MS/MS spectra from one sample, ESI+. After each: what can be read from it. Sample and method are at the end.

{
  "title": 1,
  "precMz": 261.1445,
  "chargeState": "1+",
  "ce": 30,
  "data": [[56.0502,3],[84.0449,71,"C4H6NO+"],[86.0969,84,"C5H12N+"],[102.0553,18,"C4H8NO2+"],[129.0659,10,"C5H9N2O2+"],[132.1019,78,"C6H14NO2+"],[141.0658,6,"C6H9N2O2+"],[197.1283,100,"C10H17N2O2+ (CH2O2 + H2O lost)"],[225.1232,8,"C11H17N2O3+ (2 H2O lost)"],[243.1337,78,"C11H19N2O4+ (H2O lost)"]]
}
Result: Ion C11H21N2O5+, likely [M+H]+ of C11H20N2O5; structure open. Class: Carboxylic acids and derivatives.
Structure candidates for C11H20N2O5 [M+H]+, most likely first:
glutamylisoleucine, CCC(C)C(NC(=O)C(N)CCC(=O)O)C(=O)O, p=0.43
Glu-Leu, CC(C)CC(NC(=O)C(N)CCC(=O)O)C(=O)O, p=0.03
gamma-Glu-Ile, CCC(C)C(NC(=O)CCC(N)C(=O)O)C(=O)O, p=0.03
other, p=0.51

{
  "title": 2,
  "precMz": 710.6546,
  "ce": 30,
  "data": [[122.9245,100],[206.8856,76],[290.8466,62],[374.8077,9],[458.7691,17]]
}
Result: Unknown.

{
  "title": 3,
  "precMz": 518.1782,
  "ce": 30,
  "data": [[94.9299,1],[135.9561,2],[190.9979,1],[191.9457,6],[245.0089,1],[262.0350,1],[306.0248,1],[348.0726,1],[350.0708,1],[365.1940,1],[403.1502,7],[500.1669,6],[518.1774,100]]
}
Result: Unknown.

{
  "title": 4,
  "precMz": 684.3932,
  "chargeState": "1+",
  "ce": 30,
  "data": [[70.0657,55,"C4H8N+"],[72.0813,3],[86.0969,59,"C5H12N+"],[102.0552,4],[133.0606,7,"C4H9N2O3+"],[185.1647,4,"C10H21N2O+"],[197.1283,3],[213.0867,9,"C9H13N2O4+"],[215.1388,32,"C10H19N2O3+"],[230.1132,100,"C9H16N3O4+"],[243.1335,69,"C11H19N2O4+"],[329.1810,4,"C13H29O9+"],[356.2173,18],[427.2912,6],[455.2858,27],[684.3920,17,"C31H54N7O10+ (precursor)"]]
}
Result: Ion C31H54N7O10+, likely [M+H]+ of C31H53N7O10; structure open.

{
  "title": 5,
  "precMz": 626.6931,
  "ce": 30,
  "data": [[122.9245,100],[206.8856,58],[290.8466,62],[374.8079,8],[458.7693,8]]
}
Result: No confident match or formula.

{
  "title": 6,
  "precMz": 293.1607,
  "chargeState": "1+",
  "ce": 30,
  "data": [[84.0449,6,"C4H6NO+"],[101.0712,2],[120.0808,100,"C8H10N+"],[128.0818,5,"C5H10N3O+"],[129.0658,7,"C5H9N2O2+"],[131.0492,3],[146.0922,7,"C5H12N3O2+"],[165.1021,25,"C9H13N2O+"],[186.0908,2],[242.0809,5],[259.1074,8],[276.1338,18,"C14H18N3O3+ (NH3 lost)"],[293.1601,5,"C14H21N4O3+ (precursor)"]]
}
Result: Ion C14H21N4O3+, likely [M+H]+ of C14H20N4O3; structure open.

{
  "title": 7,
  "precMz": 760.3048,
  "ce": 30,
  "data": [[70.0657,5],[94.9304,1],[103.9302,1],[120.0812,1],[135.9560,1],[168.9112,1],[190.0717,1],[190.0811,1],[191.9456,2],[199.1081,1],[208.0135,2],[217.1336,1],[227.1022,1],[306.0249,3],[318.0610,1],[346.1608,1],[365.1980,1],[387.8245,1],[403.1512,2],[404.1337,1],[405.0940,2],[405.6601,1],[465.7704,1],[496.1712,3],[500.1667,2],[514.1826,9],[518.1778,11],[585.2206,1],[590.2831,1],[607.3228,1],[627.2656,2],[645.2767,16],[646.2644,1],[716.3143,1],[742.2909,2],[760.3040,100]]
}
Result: Unassigned.

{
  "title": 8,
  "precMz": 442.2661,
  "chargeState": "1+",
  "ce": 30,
  "data": [[70.0657,64,"C4H8N+"],[72.0814,4],[86.0969,14,"C5H12N+"],[133.0607,7,"C4H9N2O3+"],[185.1646,6,"C10H21N2O+"],[213.0867,10,"C9H13N2O4+"],[213.1594,2],[230.1132,100,"C9H16N3O4+"],[442.2660,3,"C20H36N5O6+ (precursor)"]]
}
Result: Ion C20H36N5O6+, likely [M+H]+ of C20H35N5O6; structure open.
Structure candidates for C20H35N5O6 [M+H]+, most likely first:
CC(C)CC(N)C(=O)NC(C(=O)N1CCCC1C(=O)NC(CC(N)=O)C(=O)O)C(C)C (in silico), p=0.07
CCC(C)C(N)C(=O)NC(C(=O)N1CCCC1C(=O)NC(CC(N)=O)C(=O)O)C(C)C (in silico), p=0.04
other, p=0.89

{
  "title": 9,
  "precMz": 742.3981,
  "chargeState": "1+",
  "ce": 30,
  "data": [[70.0657,49,"C4H8N+"],[72.0813,11,"C4H10N+"],[86.0969,10,"C5H12N+"],[98.0604,2],[102.0552,3,"C4H8NO2+"],[127.0866,5,"C6H11N2O+"],[140.1435,2,"C9H18N+"],[148.0604,2],[155.0813,31,"C7H11N2O2+"],[159.0763,1],[169.1334,8,"C9H17N2O+"],[185.1648,3,"C10H21N2O+"],[187.0713,3,"C7H11N2O4+"],[197.1284,9,"C10H17N2O2+"],[213.1597,2,"C11H21N2O2+"],[215.1389,3,"C10H19N2O3+"],[243.1337,3,"C11H19N2O4+"],[247.1287,3,"C10H19N2O5+"],[254.1497,5,"C12H20N3O3+"],[256.1288,9,"C11H18N3O4+"],[284.1237,46,"C12H18N3O5+"],[300.1549,4,"C13H22N3O5+"],[351.2025,1],[355.1974,6],[369.2130,11],[371.2296,1],[383.1921,16],[397.2077,21],[433.1257,1],[437.2391,1],[468.2810,9],[496.2765,10],[567.3485,2,"C26H51N2O11+"],[595.3437,5,"C27H51N2O12+"],[643.3310,2,"C28H47N6O11+ (C5H9NO lost)"],[742.3976,100,"C33H56N7O12+ (precursor)"]]
}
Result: Ion C33H56N7O12+, likely [M+H]+ of C33H55N7O12; structure open.
Structure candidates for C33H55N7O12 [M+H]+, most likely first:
CCC(C)C(NC(=O)C(CCC(=O)O)NC(=O)CNC(=O)C1CCCN1C(=O)C(N)C(C)C)C(=O)NC(C(=O)NC(CCC(=O)O)C(=O)O)C(C)C, p=0.43
CC(C)CC(NC(=O)C(CCC(=O)O)NC(=O)CNC(=O)C1CCCN1C(=O)C(N)C(C)C)C(=O)NC(C(=O)NC(CCC(=O)O)C(=O)O)C(C)C (in silico), p=0.03
other, p=0.54

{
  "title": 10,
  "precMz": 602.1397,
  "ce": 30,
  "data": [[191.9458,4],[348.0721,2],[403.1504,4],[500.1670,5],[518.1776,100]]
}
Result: Unassigned.

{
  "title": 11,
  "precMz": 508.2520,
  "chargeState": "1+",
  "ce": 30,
  "data": [[83.0608,3],[86.0969,20,"C5H12N+"],[93.0451,2],[110.0714,100,"C5H8N3+"],[138.0659,2],[156.0766,3],[209.1031,6],[227.1134,18],[391.2082,10,"C18H27N6O4+"],[419.2029,9,"C19H27N6O5+ (C3H7NO2 lost)"],[437.2141,2],[508.2508,89,"C22H34N7O7+ (precursor)"]]
}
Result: Ion C22H34N7O7+, likely [M+H]+ of C22H33N7O7; structure open.
Structure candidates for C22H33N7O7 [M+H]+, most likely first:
CCC(C)C(NC(=O)CNC(=O)C1CCC(=O)N1)C(=O)NC(Cc1cnc[nH]1)C(=O)NC(C)C(=O)O (in silico), p=0.21
other, p=0.79

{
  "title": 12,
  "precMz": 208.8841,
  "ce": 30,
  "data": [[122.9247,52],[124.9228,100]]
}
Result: Unknown.

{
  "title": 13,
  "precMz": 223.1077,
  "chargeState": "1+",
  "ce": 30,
  "data": [[120.0809,100,"C8H10N+ phenylalanine immonium"],[149.0596,3,"C9H9O2+ (piece *C(Cc1ccccc1)C(=O)O)"],[166.0861,67,"C9H12NO2+ (piece *NC(Cc1ccccc1)C(=O)O)"],[177.1021,23,"C10H13N2O+ (CH2O2 lost)"],[223.1075,3,"C11H15N2O3+ (precursor)"]]
}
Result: [M+H]+ of Glycyl-L-phenylalanine (C11H14N2O3); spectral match. NCC(=O)NC(Cc1ccccc1)C(=O)O. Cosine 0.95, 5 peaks.

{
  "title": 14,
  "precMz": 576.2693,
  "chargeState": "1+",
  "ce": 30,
  "data": [[64.0378,7],[70.0657,88,"C4H8N+"],[86.0969,16,"C5H12N+"],[95.0608,3],[110.0715,91,"C5H8N3+"],[116.0707,34,"C5H10NO2+"],[138.0660,12,"C6H8N3O+"],[144.0837,2],[166.0609,3],[171.0762,3],[178.1336,34,"C10H16N3+"],[183.1490,94,"C10H19N2O+"],[206.1287,6,"C11H16N3O+"],[211.1439,92,"C11H19N2O2+"],[219.0792,3],[223.1550,89],[229.1544,9,"C11H21N2O3+"],[234.1230,3],[247.0748,2],[251.1499,100],[319.2126,2],[324.2281,2],[326.2069,62,"C16H28N3O4+"],[330.2023,19,"C15H28N3O5+"],[344.1274,2],[433.2911,2],[439.2909,5,"C22H39N4O5+"],[457.2111,3],[461.2866,25,"C22H41N2O8+"]]
}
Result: Ion C24H42N5O9S+, likely [M+H]+ of C24H41N5O9S; structure open.

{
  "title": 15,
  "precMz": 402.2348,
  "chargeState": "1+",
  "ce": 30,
  "data": [[55.0549,5,"C4H7+"],[69.0704,3],[72.0813,100,"C4H10N+"],[86.0969,47,"C5H12N+"],[87.0557,6,"C3H7N2O+"],[129.1021,11,"C6H13N2O+"],[133.0606,51,"C4H9N2O3+"],[143.1178,6,"C7H15N2O+"],[157.0969,6,"C7H13N2O2+"],[171.1125,21,"C8H15N2O2+"],[215.1024,4],[225.1593,8,"C12H21N2O2+"],[232.1288,17,"C9H18N3O4+"],[242.1864,2],[246.1448,2],[270.1807,27,"C13H24N3O3+"],[289.1500,7,"C11H21N4O5+"],[385.2076,7,"C17H29N4O6+ (NH3 lost)"],[402.2341,40,"C17H32N5O6+ (precursor)"]]
}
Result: Ion C17H32N5O6+, likely [M+H]+ of C17H31N5O6; structure open.
Structure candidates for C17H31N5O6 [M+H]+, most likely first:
CCC(C)C(N)C(=O)NCC(=O)NC(C(=O)NC(CC(N)=O)C(=O)O)C(C)C (in silico), p=0.10
CC(C)CC(N)C(=O)NCC(=O)NC(C(=O)NC(CC(N)=O)C(=O)O)C(C)C (in silico), p=0.06
other, p=0.84

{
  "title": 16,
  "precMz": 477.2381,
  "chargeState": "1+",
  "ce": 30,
  "data": [[56.0501,5,"C3H6N+"],[69.0341,18,"C4H5O+"],[70.0657,64,"C4H8N+"],[74.0606,13,"C3H8NO+"],[101.0713,3],[113.0711,3],[124.0393,5,"C6H6NO2+"],[150.0548,25,"C8H8NO2+"],[151.0626,27,"C8H9NO2+•"],[157.0970,13,"C7H13N2O2+"],[167.0814,2],[168.0653,14,"C8H10NO3+"],[185.0918,2],[188.0375,2],[214.0530,24,"C9H12NO3S+"],[229.1543,100,"C11H21N2O3+"],[249.0899,41],[477.2371,18,"C20H37N4O7S+ (precursor)"]]
}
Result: The ion is C20H37N4O7S+.

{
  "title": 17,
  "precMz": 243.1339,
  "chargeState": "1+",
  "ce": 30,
  "data": [[84.0449,69,"C4H6NO+"],[86.0970,100,"C5H12N+"],[129.0660,9,"C5H9N2O2+"],[132.1019,62,"C6H14NO2+"],[141.0658,5,"C6H9N2O2+"],[197.1284,55,"C10H17N2O2+ (CH2O2 lost)"],[225.1235,3],[243.1337,14,"C11H19N2O4+ (precursor)"]]
}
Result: The ion is C11H19N2O4+.

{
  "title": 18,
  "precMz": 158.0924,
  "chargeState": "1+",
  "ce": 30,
  "data": [[70.0657,20,"C4H8N+ (C2H4N2O2 lost)"],[112.0871,50,"C5H10N3+ (CH2O2 lost)"],[113.0709,2],[115.0866,3,"C5H11N2O+ (HNCO lost)"],[116.0707,1],[141.0656,4,"C6H9N2O2+ (NH3 lost)"],[158.0922,100,"C6H12N3O2+ (precursor)"]]
}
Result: Ion C6H12N3O2+, likely [M+H]+ of C6H11N3O2; structure open.
Structure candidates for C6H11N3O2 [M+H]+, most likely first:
2-amino-5-(cyanoamino)pentanoic acid, N#CNCCCC(N)C(=O)O, p=0.30
NC1=NCCCC(C(=O)O)N1, p=0.23
2-amino-2-(propyliminomethylimino)acetic acid, CCCN=CN=C(N)C(=O)O, p=0.04
other, p=0.43
